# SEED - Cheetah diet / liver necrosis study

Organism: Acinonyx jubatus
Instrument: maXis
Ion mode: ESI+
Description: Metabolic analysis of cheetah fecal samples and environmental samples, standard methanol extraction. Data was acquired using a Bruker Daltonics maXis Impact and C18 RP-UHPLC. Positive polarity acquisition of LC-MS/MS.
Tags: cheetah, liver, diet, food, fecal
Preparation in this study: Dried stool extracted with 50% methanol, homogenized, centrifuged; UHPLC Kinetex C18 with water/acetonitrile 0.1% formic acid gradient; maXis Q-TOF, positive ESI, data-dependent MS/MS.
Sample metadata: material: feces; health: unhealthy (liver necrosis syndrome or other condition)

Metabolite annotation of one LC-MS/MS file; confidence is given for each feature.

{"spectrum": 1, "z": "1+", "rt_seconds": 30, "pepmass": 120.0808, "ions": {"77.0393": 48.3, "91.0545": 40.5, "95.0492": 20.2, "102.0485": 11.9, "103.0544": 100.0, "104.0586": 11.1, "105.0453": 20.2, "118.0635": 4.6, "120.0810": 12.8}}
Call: The ion is C8H10N+. Confidence 1.00.
Peak assignments: 77.0393 C6H5+ (loss of C2H5N); 91.0545 C7H7+ (loss of CH3N); 103.0544 C8H7+ (loss of NH3); 120.0810 C8H10N+ (precursor)

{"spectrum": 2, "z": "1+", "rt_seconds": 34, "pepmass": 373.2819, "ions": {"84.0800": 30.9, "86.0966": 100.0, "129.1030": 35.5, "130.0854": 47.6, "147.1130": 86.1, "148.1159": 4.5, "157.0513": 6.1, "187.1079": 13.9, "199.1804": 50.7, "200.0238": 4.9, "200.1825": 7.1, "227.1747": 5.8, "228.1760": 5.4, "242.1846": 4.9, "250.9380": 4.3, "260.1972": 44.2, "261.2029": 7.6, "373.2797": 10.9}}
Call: isoleucylisoleucyllysine, C18H36N4O4, [M+H]+, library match (level 2). SMILES CCC(C)C(N)C(=O)NC(C(=O)NC(CCCCN)C(=O)O)C(C)CC Isomers are not excluded. Compound class: Organic Polymers / Polypeptides.
Peak assignments: 84.0800 C5H10N+; 86.0966 C5H12N+; 129.1030 C6H13N2O+; 147.1130 C6H15N2O2+; 199.1804 C11H23N2O+ (loss of C7H14N2O3); 227.1747 C12H23N2O2+ (loss of C6H14N2O2); 260.1972 C12H26N3O3+ (loss of C6H11NO); 373.2797 C18H37N4O4+ (precursor)

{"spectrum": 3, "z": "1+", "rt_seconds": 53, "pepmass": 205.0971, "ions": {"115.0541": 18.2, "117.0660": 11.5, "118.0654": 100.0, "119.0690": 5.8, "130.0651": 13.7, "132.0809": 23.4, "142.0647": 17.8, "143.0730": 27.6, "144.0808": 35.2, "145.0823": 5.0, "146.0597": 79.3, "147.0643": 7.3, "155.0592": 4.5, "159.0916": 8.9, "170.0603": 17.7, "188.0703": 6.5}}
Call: Tryptophan, C11H12N2O2, [M+H]+, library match (level 2). SMILES NC(Cc1c[nH]c2ccccc12)C(=O)O. Compound class: Organoheterocyclic compounds > Indoles and derivatives.
Peak assignments: 115.0541 C9H7+ (loss of C2H6N2O2); 117.0660 C4H9N2O2+ (loss of C7H4); 118.0654 C8H8N+ (loss of C3H5NO2); 130.0651 C9H8N+ indolylmethyl (quinolinium); 132.0809 C9H10N+ (loss of C2H3NO2); 142.0647 C10H8N+ (loss of CH5NO2); 143.0730 C10H9N+•; 144.0808 C10H10N+ (loss of CH3NO2); 146.0597 C9H8NO+ (loss of C2H5NO); 159.0916 C10H11N2+ tryptophan immonium; 170.0603 C11H8NO+ (loss of H2O + NH3); 188.0703 C11H10NO2+ (loss of NH3)

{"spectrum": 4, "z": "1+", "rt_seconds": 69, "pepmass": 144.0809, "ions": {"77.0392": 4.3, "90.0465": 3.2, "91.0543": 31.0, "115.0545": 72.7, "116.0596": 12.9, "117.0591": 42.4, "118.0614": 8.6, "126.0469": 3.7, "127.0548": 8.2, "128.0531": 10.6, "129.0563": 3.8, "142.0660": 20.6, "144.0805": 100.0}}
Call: The ion is C10H10N+. Likely class: Indoles and derivatives. Confidence 1.00.
Peak assignments: 77.0392 C6H5+ (loss of C4H5N); 91.0543 C7H7+ (loss of C3H3N); 115.0545 C9H7+ (loss of CH3N); 127.0548 C10H7+ (loss of NH3); 144.0805 C10H10N+ (precursor)

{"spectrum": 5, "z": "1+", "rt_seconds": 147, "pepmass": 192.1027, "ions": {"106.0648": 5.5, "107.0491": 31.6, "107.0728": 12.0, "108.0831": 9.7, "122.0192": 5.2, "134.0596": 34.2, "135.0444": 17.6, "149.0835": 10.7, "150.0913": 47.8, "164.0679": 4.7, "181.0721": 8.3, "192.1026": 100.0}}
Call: The ion is C11H14NO2+. Likely class: Pyridines and derivatives. Confidence 1.00.
Peak assignments: 106.0648 C7H8N+ (loss of C4H6O2); 107.0491 C7H7O+ (loss of C4H7NO); 107.0728 C7H9N+•; 134.0596 C8H8NO+ (loss of C3H6O); 135.0444 C8H7O2+ (loss of C3H7N); 149.0835 C9H11NO+•; 150.0913 C9H12NO+ (loss of C2H2O); 192.1026 C11H14NO2+ (precursor)

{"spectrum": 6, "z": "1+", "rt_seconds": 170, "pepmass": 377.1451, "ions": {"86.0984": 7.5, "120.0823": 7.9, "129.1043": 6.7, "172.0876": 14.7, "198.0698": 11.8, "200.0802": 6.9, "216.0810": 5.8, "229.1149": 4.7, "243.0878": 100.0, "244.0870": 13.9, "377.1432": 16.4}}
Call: C17H20N4O6, seen as [M+H]+; assigned to Riboflavin, Cc1cc2nc3c(=O)[nH]c(=O)nc-3n(CC(O)C(O)C(O)CO)c2cc1C. Likely class: Pteridines and derivatives. Confidence 0.92.
Structure candidates for C17H20N4O6 [M+H]+, most likely first: Riboflavin, Cc1cc2nc3c(=O)[nH]c(=O)nc-3n(CC(O)C(O)C(O)CO)c2cc1C 0.92; other 0.08
Peak assignments: 172.0876 C10H10N3+; 216.0810 C16H10N+ (loss of CH11N3O6); 243.0878 C12H11N4O2+ (loss of C5H10O4); 244.0870 C16H10N3+ (loss of CH11NO6); 377.1432 C17H21N4O6+ (precursor)

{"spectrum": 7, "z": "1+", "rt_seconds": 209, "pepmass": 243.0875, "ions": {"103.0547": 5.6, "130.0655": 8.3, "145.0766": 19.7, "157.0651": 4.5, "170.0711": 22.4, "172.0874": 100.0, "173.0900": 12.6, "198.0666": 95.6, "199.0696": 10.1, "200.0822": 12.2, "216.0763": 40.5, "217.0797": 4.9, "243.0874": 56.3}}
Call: C12H10N4O2, seen as [M+H]+. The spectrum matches lumichrome, Cc1cc2nc3nc(O)nc(O)c3nc2cc1C (MSI level 2). Class: Organoheterocyclic compounds / Pteridines and derivatives.
Peak assignments: 103.0547 C8H7+ (loss of C4H4N4O2); 130.0655 C9H8N+ (loss of C3H3N3O2); 145.0766 C9H9N2+ (loss of C3H2N2O2); 170.0711 C10H8N3+ (loss of C2H3NO2); 172.0874 C10H10N3+ (loss of C2HNO2); 198.0666 C11H8N3O+ (loss of CH3NO); 200.0822 C11H10N3O+ (loss of HNCO); 216.0763 C11H10N3O2+ (loss of HCN); 243.0874 C12H11N4O2+ (precursor)

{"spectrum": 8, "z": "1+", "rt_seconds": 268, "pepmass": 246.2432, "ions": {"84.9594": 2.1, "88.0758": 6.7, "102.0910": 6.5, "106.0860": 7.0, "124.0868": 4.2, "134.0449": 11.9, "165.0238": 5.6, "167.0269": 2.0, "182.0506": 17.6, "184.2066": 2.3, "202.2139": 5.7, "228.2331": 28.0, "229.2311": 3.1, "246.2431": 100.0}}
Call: The ion is C14H32NO2+. Confidence 1.00.
Structure candidates, most likely first: 2-[decyl(2-hydroxyethyl)amino]ethanol, CCCCCCCCCCN(CCO)CCO as [M+H]+ 0.43; Myristic acid, CCCCCCCCCCCCCC(=O)O as [M+NH4]+ 0.12; other 0.45
Peak assignments: 88.0758 C4H10NO+ (loss of C10H22O); 102.0910 C5H12NO+ (loss of C9H20O); 106.0860 C4H12NO2+ (loss of C10H20); 184.2066 C12H26N+ (loss of C2H6O2); 228.2331 C14H30NO+ (loss of H2O); 246.2431 C14H32NO2+ (precursor)

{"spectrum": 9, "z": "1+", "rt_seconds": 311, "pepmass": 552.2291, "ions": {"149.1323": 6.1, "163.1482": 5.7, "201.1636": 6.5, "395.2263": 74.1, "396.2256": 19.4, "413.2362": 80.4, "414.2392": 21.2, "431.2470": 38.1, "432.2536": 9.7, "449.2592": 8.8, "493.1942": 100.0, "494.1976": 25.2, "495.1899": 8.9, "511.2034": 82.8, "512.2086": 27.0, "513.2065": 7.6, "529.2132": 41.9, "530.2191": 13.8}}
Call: Formula only (level 4): ion C28H32ClFN7O2+; adduct uncertain.
Peak assignments: 149.1323 C11H17+; 163.1482 C12H19+; 201.1636 C15H21+; 395.2263 C25H32ClN2+ (loss of C3FN5O2); 396.2256 C21H28N6O2+•; 413.2362 C23H30FN4O2+ (loss of C5H2ClN3); 431.2470 C26H30FN5+•; 511.2034 C26H29ClFN6O2+ (loss of C2H3N)

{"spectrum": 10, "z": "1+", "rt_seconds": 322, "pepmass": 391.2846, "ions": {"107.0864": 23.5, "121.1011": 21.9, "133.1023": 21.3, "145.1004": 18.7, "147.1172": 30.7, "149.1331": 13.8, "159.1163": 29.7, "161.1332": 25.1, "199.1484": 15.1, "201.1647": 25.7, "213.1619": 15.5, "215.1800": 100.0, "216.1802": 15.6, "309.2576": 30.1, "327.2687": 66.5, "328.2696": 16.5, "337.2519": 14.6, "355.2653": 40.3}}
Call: [M+H]+ of 12-Ketolithocholic acid (C24H38O4); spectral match. CC(CCC(=O)O)C1CCC2C3CCC4CC(O)CCC4(C)C3CC(=O)C12C. Class: Lipids and lipid-like molecules / Steroids and steroid derivatives.
Peak assignments: 107.0864 C8H11+; 121.1011 C9H13+; 145.1004 C11H13+; 147.1172 C11H15+; 149.1331 C11H17+; 159.1163 C12H15+; 161.1332 C12H17+; 199.1484 C15H19+ (loss of C9H20O4); 201.1647 C15H21+ (loss of C9H18O4); 215.1800 C16H23+ (loss of C8H16O4); 309.2576 C23H33+ (loss of CH6O4); 327.2687 C23H35O+ (loss of CH2O2 + H2O); 337.2519 C24H33O+ (loss of 3 H2O)

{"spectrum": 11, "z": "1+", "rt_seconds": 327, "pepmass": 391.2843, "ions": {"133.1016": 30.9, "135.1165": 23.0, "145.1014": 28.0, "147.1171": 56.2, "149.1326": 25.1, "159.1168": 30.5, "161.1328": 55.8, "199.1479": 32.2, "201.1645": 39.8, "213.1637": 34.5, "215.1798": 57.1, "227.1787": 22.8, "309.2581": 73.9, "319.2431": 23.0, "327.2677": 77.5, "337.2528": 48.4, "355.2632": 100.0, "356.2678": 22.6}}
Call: Putatively 12-Ketolithocholic acid (C24H38O4, [M+H]+): CC(CCC(=O)O)C1CCC2C3CCC4CC(O)CCC4(C)C3CC(=O)C12C. Class: Lipids and lipid-like molecules > Steroids and steroid derivatives.
Peak assignments: 133.1016 C10H13+; 135.1165 C10H15+; 145.1014 C11H13+; 147.1171 C11H15+; 149.1326 C11H17+; 159.1168 C12H15+; 161.1328 C12H17+; 199.1479 C15H19+ (loss of C9H20O4); 201.1645 C15H21+ (loss of C9H18O4); 213.1637 C16H21+ (loss of C8H18O4); 215.1798 C16H23+ (loss of C8H16O4); 227.1787 C17H23+ (loss of C7H16O4); 309.2581 C23H33+ (loss of CH6O4); 319.2431 C24H31+ (loss of H8O4); 327.2677 C23H35O+ (loss of CH2O2 + H2O); 337.2528 C24H33O+ (loss of 3 H2O); 355.2632 C24H35O2+ (loss of 2 H2O)

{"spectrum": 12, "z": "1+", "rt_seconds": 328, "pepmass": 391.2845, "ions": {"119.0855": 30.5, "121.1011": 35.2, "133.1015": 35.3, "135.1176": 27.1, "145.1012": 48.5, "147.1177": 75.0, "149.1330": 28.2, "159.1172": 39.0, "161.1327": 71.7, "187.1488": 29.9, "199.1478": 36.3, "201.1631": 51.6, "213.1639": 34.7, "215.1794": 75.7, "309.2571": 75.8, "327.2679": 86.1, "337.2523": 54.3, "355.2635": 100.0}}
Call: [M+H]+ of 12-Ketolithocholic acid (C24H38O4); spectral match. CC12C(=O)CC3C(CCC4CC(O)CCC43C)C1CCC2C(C)CCC(=O)O. Belongs to Lipids and lipid-like molecules > Steroids and steroid derivatives.
Peak assignments: 119.0855 C9H11+; 121.1011 C9H13+; 133.1015 C10H13+; 135.1176 C10H15+; 145.1012 C11H13+; 147.1177 C11H15+; 149.1330 C11H17+; 159.1172 C12H15+; 161.1327 C12H17+; 187.1488 C14H19+; 199.1478 C15H19+ (loss of C9H20O4); 201.1631 C15H21+ (loss of C9H18O4); 213.1639 C16H21+ (loss of C8H18O4); 215.1794 C16H23+ (loss of C8H16O4); 309.2571 C23H33+ (loss of CH6O4); 327.2679 C23H35O+ (loss of CH2O2 + H2O); 337.2523 C24H33O+ (loss of 3 H2O); 355.2635 C24H35O2+ (loss of 2 H2O)
